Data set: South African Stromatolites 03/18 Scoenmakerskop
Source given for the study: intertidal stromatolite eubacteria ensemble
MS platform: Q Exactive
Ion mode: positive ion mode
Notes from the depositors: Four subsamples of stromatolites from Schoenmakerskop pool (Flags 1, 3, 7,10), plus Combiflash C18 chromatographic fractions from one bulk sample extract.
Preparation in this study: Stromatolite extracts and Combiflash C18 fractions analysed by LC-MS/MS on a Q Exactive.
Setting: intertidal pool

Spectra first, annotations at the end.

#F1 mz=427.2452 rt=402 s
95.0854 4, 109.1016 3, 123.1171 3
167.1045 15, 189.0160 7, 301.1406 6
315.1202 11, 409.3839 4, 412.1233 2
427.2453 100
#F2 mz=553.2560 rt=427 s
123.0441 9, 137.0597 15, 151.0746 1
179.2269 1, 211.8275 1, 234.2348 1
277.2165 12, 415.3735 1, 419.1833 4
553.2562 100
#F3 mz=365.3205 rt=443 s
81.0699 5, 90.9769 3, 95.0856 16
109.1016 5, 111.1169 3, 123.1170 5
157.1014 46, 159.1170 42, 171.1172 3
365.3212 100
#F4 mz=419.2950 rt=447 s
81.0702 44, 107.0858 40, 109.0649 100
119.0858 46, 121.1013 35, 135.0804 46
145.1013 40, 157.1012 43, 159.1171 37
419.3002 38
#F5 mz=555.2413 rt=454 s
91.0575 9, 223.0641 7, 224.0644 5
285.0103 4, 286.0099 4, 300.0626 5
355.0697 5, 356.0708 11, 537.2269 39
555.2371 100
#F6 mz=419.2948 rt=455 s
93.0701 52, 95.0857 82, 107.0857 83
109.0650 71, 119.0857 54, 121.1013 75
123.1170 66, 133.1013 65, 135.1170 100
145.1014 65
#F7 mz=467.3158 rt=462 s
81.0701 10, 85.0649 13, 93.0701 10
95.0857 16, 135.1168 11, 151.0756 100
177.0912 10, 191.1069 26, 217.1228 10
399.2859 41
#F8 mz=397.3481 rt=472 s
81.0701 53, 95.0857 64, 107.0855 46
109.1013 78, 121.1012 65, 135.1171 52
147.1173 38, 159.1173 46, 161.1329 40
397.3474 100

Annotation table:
F1 (427.2452): C24H36NaO5+; most likely C24H36O5 as [M+Na]+. No structure assigned. Class: Benzene and substituted derivatives.
Annotated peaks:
  m/z 427.2453 precursor
  m/z 315.1202 C16H20NaO5+
  m/z 301.1406 C16H22NaO4+
  m/z 189.0160 C8H6NaO4+
  m/z 167.1045 C8H16NaO2+
  m/z 123.1171 C9H15+
  m/z 109.1016 C8H13+
  m/z 95.0854 C7H11+
Possible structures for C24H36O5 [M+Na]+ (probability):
  CCCCC(CC)COC(=O)c1ccccc1C(=O)OCC(CC)CCC(C)=O (in silico) 8%
  2-O-octanoyl 1-O-octyl benzene-1,2-dicarboxylate, CCCCCCCCOC(=O)c1ccccc1C(=O)OC(=O)CCCCCCC 5%
  not listed 87%
F2 (553.2560): Not annotated.
F3 (365.3205): Tentative composition C27H41+.
Annotated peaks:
  m/z 365.3212 precursor
  m/z 171.1172 C13H15+
  m/z 159.1170 C12H15+
  m/z 157.1014 C12H13+
  m/z 123.1170 C9H15+
  m/z 111.1169 C8H15+
  m/z 109.1016 C8H13+
  m/z 95.0856 C7H11+
  m/z 81.0699 C6H9+
F4 (419.2950): Tentative composition C29H39O2+.
Annotated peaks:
  m/z 159.1171 C12H15+
  m/z 157.1012 C12H13+
  m/z 145.1013 C11H13+
  m/z 135.0804 C9H11O+
  m/z 119.0858 C9H11+
  m/z 109.0649 C7H9O+
  m/z 107.0858 C8H11+
  m/z 81.0702 C6H9+
F5 (555.2413): Best formula C25H28F2N10O3 as [M+H]+; not identified further.
Annotated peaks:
  m/z 555.2371 precursor
  m/z 537.2269 C25H27F2N10O2+ loss of H2O
  m/z 356.0708 C15H8F2N7O2+
  m/z 355.0697 C14H8FN8O3+
  m/z 223.0641 C6H9F2N4O3+
F6 (419.2948): Ion formula C29H39O2+; adduct and structure open.
Annotated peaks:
  m/z 145.1014 C11H13+
  m/z 135.1170 C10H15+
  m/z 133.1013 C10H13+
  m/z 123.1170 C9H15+
  m/z 119.0857 C9H11+
  m/z 109.0650 C7H9O+
  m/z 107.0857 C8H11+
  m/z 95.0857 C7H11+
  m/z 93.0701 C7H9+
F7 (467.3158): Ion formula C30H43O4+; adduct and structure open.
Annotated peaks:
  m/z 217.1228 C14H17O2+
  m/z 191.1069 C12H15O2+
  m/z 177.0912 C11H13O2+
  m/z 151.0756 C9H11O2+
  m/z 135.1168 C10H15+
  m/z 95.0857 C7H11+
  m/z 93.0701 C7H9+
  m/z 85.0649 C5H9O+
  m/z 81.0701 C6H9+
F8 (397.3481): Ion formula C28H45O+; adduct and structure open. Class: Steroids and steroid derivatives.
Annotated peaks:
  m/z 397.3474 precursor
  m/z 161.1329 C12H17+
  m/z 159.1173 C12H15+
  m/z 147.1173 C11H15+
  m/z 135.1171 C10H15+
  m/z 109.1013 C8H13+
  m/z 107.0855 C8H11+
  m/z 95.0857 C7H11+
  m/z 81.0701 C6H9+
Possible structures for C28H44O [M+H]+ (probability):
  ergosta-5,7,24(28)-trien-3beta-ol, C=C(CCC(C)C1CCC2C3=CC=C4CC(O)CCC4(C)C3CCC21C)C(C)C 8%
  Vitamin D2, C=C1CCC(O)CC1=CC=C1CCCC2(C)C1CCC2C(C)C=CC(C)C(C)C 5%
  not listed 87%
